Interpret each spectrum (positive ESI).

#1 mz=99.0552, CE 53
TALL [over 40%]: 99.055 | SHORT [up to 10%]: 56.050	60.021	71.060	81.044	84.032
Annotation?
C4H7N2O+; most likely C4H6N2O as [M+H]+. No structure assigned. Observed at 21.2 min.
Assigned peaks: m/z 56.050 C3H6N+; m/z 71.060 C3H7N2+; m/z 81.044 C4H5N2+; m/z 99.055 C4H7N2O+ precursor
Ranked candidates: Pelopuradazole, CC1=NCNC1=O as [M+H]+, p=11%; 3-methyl-1,4-dihydropyrazol-5-one, CC1=NNC(=O)C1 as [M+H]+, p=6%; NC1CCN(O)C1=O as [M+H-H2O]+, p=4%; not listed, p=79%

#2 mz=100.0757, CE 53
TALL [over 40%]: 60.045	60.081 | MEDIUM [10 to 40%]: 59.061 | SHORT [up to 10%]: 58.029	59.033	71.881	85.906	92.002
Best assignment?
The ion is C5H10NO+. Observed at 21.4 min.
Assigned peaks: m/z 58.029 C2H4NO+; m/z 60.045 C2H6NO+

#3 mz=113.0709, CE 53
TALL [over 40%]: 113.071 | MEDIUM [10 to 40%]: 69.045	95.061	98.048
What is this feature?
The ion is C5H9N2O+. Observed at 21.3 min.
Assigned peaks: m/z 69.045 C3H5N2+; m/z 95.061 C5H7N2+; m/z 113.071 C5H9N2O+ precursor

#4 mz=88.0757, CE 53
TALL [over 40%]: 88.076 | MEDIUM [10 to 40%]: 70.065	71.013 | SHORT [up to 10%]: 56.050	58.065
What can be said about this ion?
C4H10NO+; most likely C4H9NO as [M+H]+. No structure assigned. Observed at 21.2 min.
Assigned peaks: m/z 56.050 C3H6N+; m/z 58.065 C3H8N+; m/z 70.065 C4H8N+; m/z 88.076 C4H10NO+ precursor
Ranked candidates for C4H9NO [M+H]+: 2-(1-Aziridinyl)ethanol, OCCN1CC1, p=29%; Morpholine, C1COCCN1, p=9%; N-butan-2-ylidenehydroxylamine, CCC(C)=NO, p=8%; butanal oxime, CCCC=NO, p=8%; not listed, p=46%

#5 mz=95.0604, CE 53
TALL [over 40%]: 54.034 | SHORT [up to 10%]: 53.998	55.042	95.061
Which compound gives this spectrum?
The ion is C5H7N2+. Observed at 21.5 min.
Assigned peaks: m/z 54.034 C3H4N+; m/z 95.061 C5H7N2+ precursor

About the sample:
Acquired on: Thermo Q Exactive Orbitrap
Run type: blank
Title: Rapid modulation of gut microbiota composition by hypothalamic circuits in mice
